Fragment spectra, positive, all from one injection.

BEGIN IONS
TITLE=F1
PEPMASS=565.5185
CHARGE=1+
265.252 100 C18H33O+
247.241 36 C18H31+
283.265 22
95.085 20 C7H11+
121.101 17 C9H13+
563.434 16
529.501 15
83.085 14 C6H11+
97.100 13 C7H13+
139.111 12 C9H15O+
135.114 12
185.153 12 C11H21O2+
167.142 10 C11H19O+
111.118 10
213.181 9
266.257 9
107.085 9 C8H11+
248.247 9
149.133 9
191.180 8
125.097 8
81.071 8
93.069 8 C7H9+
177.164 7 C13H21+
562.418 7
195.173 6 C13H23O+
548.520 6
143.107 6
199.170 6 C12H23O2+
530.499 6
563.385 5
163.149 5
109.105 5
157.123 5 C9H17O2+
125.134 5
79.054 4 C6H7+
END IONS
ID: The ion is C36H69O4+. Class: Fatty Acyls. RT 7.0 min.

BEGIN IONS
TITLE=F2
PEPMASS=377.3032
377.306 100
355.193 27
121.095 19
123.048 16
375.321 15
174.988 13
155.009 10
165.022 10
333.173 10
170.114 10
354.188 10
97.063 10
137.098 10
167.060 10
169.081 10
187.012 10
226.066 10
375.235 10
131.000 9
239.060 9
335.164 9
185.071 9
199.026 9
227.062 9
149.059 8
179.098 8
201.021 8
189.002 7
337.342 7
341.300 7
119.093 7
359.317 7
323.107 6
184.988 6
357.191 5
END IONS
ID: Unknown. RT 7.0 min.

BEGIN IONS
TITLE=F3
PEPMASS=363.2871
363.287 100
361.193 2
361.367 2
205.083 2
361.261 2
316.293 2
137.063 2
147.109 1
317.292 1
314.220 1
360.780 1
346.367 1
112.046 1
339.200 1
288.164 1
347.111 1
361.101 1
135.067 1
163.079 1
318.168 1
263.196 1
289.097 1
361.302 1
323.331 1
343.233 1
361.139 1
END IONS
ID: No annotation. RT 7.0 min.

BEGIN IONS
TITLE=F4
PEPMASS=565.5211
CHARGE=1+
265.253 100 C18H33O+
283.264 24 C18H35O2+
247.243 16
563.430 16
266.255 14
529.499 11 C36H65O2+ (2 H2O lost)
139.111 10 C9H15O+
83.085 9 C6H11+
109.101 8 C8H13+
121.100 8 C9H13+
123.115 7
135.115 7 C10H15+
171.136 7
195.174 7 C13H23O+
143.109 7
177.163 7 C13H21+
129.092 6 C7H13O2+
93.070 6 C7H9+
95.085 6 C7H11+
153.126 6 C10H17O+
111.118 6
97.100 6 C7H13+
185.157 6
163.146 5
81.069 5 C6H9+
227.200 5 C14H27O2+
149.133 5 C11H17+
167.143 5 C11H19O+
85.099 4
267.260 4
562.416 4
191.177 4
563.389 4
181.160 4
199.168 4
137.133 3
END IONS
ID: The ion is C36H69O4+. Class: Fatty Acyls. RT 7.1 min.

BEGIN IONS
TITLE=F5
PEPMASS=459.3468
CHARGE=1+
165.090 100 C10H13O2+
413.344 20
441.338 12
166.087 7
414.344 7
203.100 6
109.103 5
122.072 5
442.344 5
163.112 5 C11H15O+
139.074 5 C8H11O2+
273.191 5
331.265 4
196.069 4
83.081 4
199.114 4
341.288 4
192.941 4
228.112 4
164.111 4
83.091 3
191.143 3
204.108 3
344.266 3
165.185 3
119.045 3
135.117 3
164.085 3
173.128 3
239.092 3
149.097 3
186.110 3
443.346 3
137.094 3
151.069 3
177.090 3
END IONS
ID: The ion is C29H47O4+. Class: Prenol lipids. RT 7.1 min.

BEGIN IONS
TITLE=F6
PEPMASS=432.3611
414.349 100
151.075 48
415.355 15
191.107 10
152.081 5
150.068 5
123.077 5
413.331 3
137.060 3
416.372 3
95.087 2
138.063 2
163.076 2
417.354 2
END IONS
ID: Unknown. RT 7.1 min.

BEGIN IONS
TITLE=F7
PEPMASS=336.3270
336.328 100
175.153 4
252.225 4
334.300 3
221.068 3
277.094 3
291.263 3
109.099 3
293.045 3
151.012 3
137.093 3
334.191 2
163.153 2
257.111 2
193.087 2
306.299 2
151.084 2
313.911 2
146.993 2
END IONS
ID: No confident match or formula. RT 7.2 min.

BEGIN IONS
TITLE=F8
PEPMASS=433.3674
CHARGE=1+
151.074 100 C9H11O2+
191.107 31 C12H15O2+
415.355 10 C28H47O2+ (H2O lost)
152.080 9
433.361 8 precursor
177.091 7 C11H13O2+
414.346 5
206.123 3
95.085 3
205.124 3
150.072 2
192.105 2
431.344 2
179.103 2
END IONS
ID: Ion C28H49O3+, likely [M+H]+ of C28H48O3; structure open. Class: Prenol lipids. RT 7.2 min.
Ranked candidates for C28H48O3 [M+H]+: 0.30 13'-Hydroxy-gamma-tocopherol, Cc1c(O)cc2c(c1C)OC(C)(CCCC(C)CCCC(C)CCCC(C)CO)CC2; 0.04 Cc1cc(O)c(C)c2c1OC(C)(CCCC(C)CCCC(C)CCCC(C)CO)CC2 (in silico); 0.66 something else

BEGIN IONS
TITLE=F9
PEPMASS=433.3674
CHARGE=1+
151.075 100 C9H11O2+
191.107 17 C12H15O2+
415.356 14 C28H47O2+ (H2O lost)
433.368 8 precursor
205.117 8
123.079 5
177.091 5 C11H13O2+
431.344 4
152.082 4
95.084 4
219.134 3
225.240 3
150.065 3
386.273 3
192.114 2
192.145 2
207.134 2
291.250 2
387.294 2
231.231 2
109.082 2
118.083 2
167.070 2
414.353 2
END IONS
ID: Ion C28H49O3+, likely [M+H]+ of C28H48O3; structure open. Class: Prenol lipids. RT 7.3 min.
Ranked candidates for C28H48O3 [M+H]+: 0.30 13'-Hydroxy-gamma-tocopherol, Cc1c(O)cc2c(c1C)OC(C)(CCCC(C)CCCC(C)CCCC(C)CO)CC2; 0.04 Cc1cc(O)c(C)c2c1OC(C)(CCCC(C)CCCC(C)CCCC(C)CO)CC2 (in silico); 0.66 something else

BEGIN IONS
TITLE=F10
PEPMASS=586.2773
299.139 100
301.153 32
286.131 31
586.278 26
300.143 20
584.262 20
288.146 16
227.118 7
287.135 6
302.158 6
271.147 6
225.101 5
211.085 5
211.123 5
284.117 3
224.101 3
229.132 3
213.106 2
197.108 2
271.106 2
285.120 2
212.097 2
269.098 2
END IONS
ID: Unknown. RT 7.4 min.

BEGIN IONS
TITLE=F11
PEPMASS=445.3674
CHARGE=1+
165.091 100 C10H13O2+
428.363 75 C29H48O2+•
427.355 64 C29H47O2+ (H2O lost)
429.365 22
205.122 13 C13H17O2+
164.082 8
166.093 8
177.091 8 C11H13O2+
163.111 6 C11H15O+
345.279 6 C23H37O2+
191.106 6 C12H15O2+
231.138 5 C15H19O2+
203.107 5 C13H15O2+
149.097 5
219.132 4
206.126 4
179.107 4
81.069 4
430.371 3
371.291 3
289.213 3
189.091 3
399.320 3
137.096 3
83.086 3
203.142 3
97.100 3
331.263 2
175.075 2
245.152 2
111.116 2
346.276 2
399.357 2
275.203 2
END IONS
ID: The ion is C29H49O3+. Class: Prenol lipids. RT 7.4 min.

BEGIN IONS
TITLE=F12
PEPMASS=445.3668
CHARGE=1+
428.363 100 C29H48O2+•
165.090 89 C10H13O2+
427.356 89 C29H47O2+ (H2O lost)
429.366 25
205.122 14 C13H17O2+
166.094 9
231.138 7 C15H19O2+
345.281 6
149.095 5 C10H13O+
177.090 5 C11H13O2+
191.108 5
430.369 4
399.329 4
219.138 4
111.116 4
163.112 4
137.095 3
83.085 3
164.078 3
289.214 3
81.070 3
203.107 3
371.295 3
203.143 3
189.089 2
445.372 2
97.100 2
409.344 2
95.085 2
275.201 2
END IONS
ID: The ion is C29H49O3+. Class: Prenol lipids. RT 7.4 min.

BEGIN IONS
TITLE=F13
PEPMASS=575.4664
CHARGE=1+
557.455 100 C36H61O4+ (H2O lost)
279.231 66 C18H31O2+
558.461 40
575.462 31 precursor
559.468 29
555.440 27
475.379 22 C30H51O4+
461.363 22 C29H49O4+
459.349 19
573.445 18
95.086 15 C7H11+
539.448 14
81.070 12 C6H9+
387.328 12
175.148 11 C13H19+
107.086 11 C8H11+
135.118 11
109.101 11 C8H13+
441.373 11 C30H49O2+
137.133 10 C10H17+
131.088 10
291.234 9
187.148 9 C14H19+
161.133 9 C12H17+
277.216 8 C18H29O2+
133.104 8
537.427 8
463.373 8
209.153 8 C13H21O2+
556.435 8
173.131 8 C13H17+
389.340 7 C26H45O2+
99.080 7 C6H11O+
560.465 7
391.359 7
413.341 7 C28H45O2+
END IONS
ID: Tentative composition C36H63O5+. RT 7.7 min.

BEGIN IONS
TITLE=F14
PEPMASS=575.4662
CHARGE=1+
557.457 100 C36H61O4+ (H2O lost)
558.460 30
559.470 27
279.233 22 C18H31O2+
575.466 20 precursor
459.384 20 C30H51O3+
555.442 18
573.446 18
95.084 16
81.069 16 C6H9+
539.449 15
403.353 14
560.475 13
475.373 13
389.344 12
265.216 12 C17H29O2+
441.368 12 C30H49O2+
461.363 11 C29H49O4+
109.100 11 C8H13+
556.443 10
97.102 10 C7H13+
447.354 9
123.117 9 C9H15+
189.113 9
131.086 9 C10H11+
291.232 8 C19H31O2+
433.330 8 C27H45O4+
99.083 8
93.070 8 C7H9+
391.353 8
189.166 7
401.339 7 C27H45O2+
119.086 7 C9H11+
175.148 7 C13H19+
147.117 7 C11H15+
195.142 7
END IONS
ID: Tentative composition C36H63O5+. RT 7.9 min.

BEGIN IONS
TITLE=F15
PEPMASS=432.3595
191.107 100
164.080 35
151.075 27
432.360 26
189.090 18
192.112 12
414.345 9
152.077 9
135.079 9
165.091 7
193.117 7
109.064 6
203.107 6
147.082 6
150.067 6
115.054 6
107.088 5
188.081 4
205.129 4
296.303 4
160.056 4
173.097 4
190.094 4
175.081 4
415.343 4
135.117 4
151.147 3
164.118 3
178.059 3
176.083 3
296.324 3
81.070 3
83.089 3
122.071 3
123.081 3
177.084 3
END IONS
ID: Unassigned. RT 7.9 min.

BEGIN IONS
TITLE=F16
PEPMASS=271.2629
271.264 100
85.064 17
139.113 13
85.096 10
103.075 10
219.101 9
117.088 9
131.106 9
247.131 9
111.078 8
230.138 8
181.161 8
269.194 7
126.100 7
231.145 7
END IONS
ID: No confident match or formula. RT 8.0 min.

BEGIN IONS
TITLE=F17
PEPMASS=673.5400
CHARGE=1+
357.279 100 C24H37O2+
358.283 26
355.267 25
161.130 16
263.238 15
135.110 14
215.179 14 C16H23+
281.244 11
121.102 9 C9H13+
135.078 8
275.200 8 C18H27O2+
669.511 8
671.475 8
153.099 8
95.086 8 C7H11+
221.156 7
671.522 7
147.118 6
124.078 6
211.145 6
115.892 6
127.053 6 C10H7+
545.487 6 C36H65O3+
634.389 6
173.126 6
269.137 6 C14H21O5+
81.068 5
182.057 5
356.256 5
414.292 5
84.092 5
169.110 5
201.166 5
120.087 5
305.200 5
360.286 5
END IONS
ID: The ion is C42H73O6+. Class: Steroids and steroid derivatives. RT 8.0 min.

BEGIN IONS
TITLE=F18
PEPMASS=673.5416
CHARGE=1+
357.278 100 C24H37O2+
358.281 21
355.264 21
279.231 13 C18H31O2+
281.244 10
147.118 8
299.260 8
263.236 8 C18H31O+
309.262 8
245.226 8 C18H29+
339.267 8 C24H35O+
337.253 7 C24H33O+
311.274 6 C23H35+
359.292 5 C24H39O2+
261.183 5 C17H25O2+
356.268 5
135.117 5 C10H15+
297.246 5
340.273 5
373.275 5
149.133 5 C11H17+
109.100 5 C8H13+
375.290 4 C24H39O3+
133.103 4
95.086 4
81.069 4
97.068 3
201.162 3
275.199 3
111.115 3
159.120 3
243.216 3
280.235 3
215.179 3
145.101 3
374.281 3
END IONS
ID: Ion C42H73O6+, likely [M+H]+ of C42H72O6; structure open. Class: Steroids and steroid derivatives. RT 8.1 min.

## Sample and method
Organism or sample type: Homo sapiens
Mass spectrometer: maXis
This injection: clinical group: healthy; material: feces; extract: methanol-water (1:1); method: reverse phase C18, ESI positive, maXis II
Study: twin study
Accession: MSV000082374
